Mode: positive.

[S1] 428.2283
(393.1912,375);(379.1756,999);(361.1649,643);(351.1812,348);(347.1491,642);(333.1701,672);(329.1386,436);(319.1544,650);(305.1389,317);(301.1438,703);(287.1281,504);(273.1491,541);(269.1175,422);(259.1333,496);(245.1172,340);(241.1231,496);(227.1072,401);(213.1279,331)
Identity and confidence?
Ion C21H34NO8+, likely [M+NH4]+ of C21H30O8; structure open. (p = 0.98). Eluted at 9.1 min.
Assigned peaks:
  213.1279: C15H17O+
  227.1072: C15H15O2+
  301.1438: C18H21O4+
  319.1544: C18H23O5+
  329.1386: C19H21O5+ (C2H13NO3 lost)
  333.1701: C19H25O5+ (C2H9NO3 lost)
  347.1491: C19H23O6+ (C2H11NO2 lost)
  351.1812: C19H27O6+ (C2H7NO2 lost)
  361.1649: C20H25O6+ (CH9NO2 lost)
  379.1756: C20H27O7+ (CH7NO lost)
  393.1912: C21H29O7+ (H2O + NH3 lost)

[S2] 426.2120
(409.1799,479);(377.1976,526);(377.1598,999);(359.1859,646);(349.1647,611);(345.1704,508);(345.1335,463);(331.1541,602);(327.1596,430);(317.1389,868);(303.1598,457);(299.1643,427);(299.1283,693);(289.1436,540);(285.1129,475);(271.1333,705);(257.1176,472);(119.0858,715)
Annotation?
Ion C21H32NO8+, likely [M+NH4]+ of C21H28O8; structure open. (p = 0.97). Eluted at 9.1 min.
Assigned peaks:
  119.0858: C9H11+
  289.1436: C17H21O4+
  299.1283: C18H19O4+
  299.1643: C19H23O3+
  303.1598: C18H23O4+
  317.1389: C18H21O5+
  327.1596: C20H23O4+ (CH9NO4 lost)
  345.1335: C19H21O6+ (C2H11NO2 lost)
  345.1704: C20H25O5+ (CH7NO3 lost)
  349.1647: C19H25O6+ (C2H7NO2 lost)
  377.1598: C20H25O7+ (CH7NO lost)

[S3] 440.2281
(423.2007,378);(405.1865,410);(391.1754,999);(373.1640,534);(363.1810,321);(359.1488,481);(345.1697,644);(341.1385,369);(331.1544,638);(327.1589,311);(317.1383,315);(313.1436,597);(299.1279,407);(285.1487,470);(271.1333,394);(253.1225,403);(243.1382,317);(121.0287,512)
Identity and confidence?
Composition C22H34NO8+; not identified further. (p = 1.00). Eluted at 9.1 min.
Assigned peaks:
  121.0287: C7H5O2+
  243.1382: C16H19O2+
  313.1436: C19H21O4+
  331.1544: C19H23O5+
  341.1385: C20H21O5+ (C2H13NO3 lost)
  363.1810: C20H27O6+ (C2H7NO2 lost)
  391.1754: C21H27O7+ (CH7NO lost)

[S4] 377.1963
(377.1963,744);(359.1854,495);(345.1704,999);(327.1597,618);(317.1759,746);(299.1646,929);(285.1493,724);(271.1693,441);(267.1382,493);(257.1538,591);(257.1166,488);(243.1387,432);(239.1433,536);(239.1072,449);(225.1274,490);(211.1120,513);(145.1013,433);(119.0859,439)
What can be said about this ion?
Composition C21H29O6+; not identified further. (p = 1.00). Eluted at 9.2 min.
Assigned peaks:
  119.0859: C9H11+
  145.1013: C11H13+
  211.1120: C15H15O+
  225.1274: C16H17O+
  239.1433: C17H19O+
  243.1387: C16H19O2+
  257.1538: C17H21O2+
  267.1382: C18H19O2+
  271.1693: C18H23O2+
  285.1493: C18H21O3+ (C3H8O3 lost)
  299.1646: C19H23O3+ (C2H6O3 lost)
  317.1759: C19H25O4+ (C2H4O2 lost)
  327.1597: C20H23O4+ (CH6O2 lost)
  345.1704: C20H25O5+ (CH4O lost)
  377.1963: C21H29O6+ (precursor)

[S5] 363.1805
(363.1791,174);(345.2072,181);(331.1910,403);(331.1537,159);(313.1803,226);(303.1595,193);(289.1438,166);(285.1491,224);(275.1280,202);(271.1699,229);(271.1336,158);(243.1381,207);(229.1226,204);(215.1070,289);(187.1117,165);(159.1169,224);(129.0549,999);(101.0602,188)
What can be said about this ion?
Composition C20H27O6+; not identified further. (p = 1.00). Eluted at 9.2 min.
Assigned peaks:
  101.0602: C5H9O2+
  129.0549: C6H9O3+
  159.1169: C12H15+
  187.1117: C13H15O+
  215.1070: C14H15O2+
  229.1226: C15H17O2+
  243.1381: C16H19O2+
  271.1336: C17H19O3+ (C3H8O3 lost)
  271.1699: C18H23O2+ (C2H4O4 lost)
  275.1280: C16H19O4+ (C4H8O2 lost)
  285.1491: C18H21O3+ (C2H6O3 lost)
  289.1438: C17H21O4+ (C3H6O2 lost)
  303.1595: C18H23O4+ (C2H4O2 lost)
  363.1791: C20H27O6+ (precursor)

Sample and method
Source given for the study: environmental samples
Acquired on: Q Exactive
This injection: setting: California Current Ecosystem, open ocean; extract: solid-phase extraction, PPL cartridge; material: seawater dissolved organic matter
Title: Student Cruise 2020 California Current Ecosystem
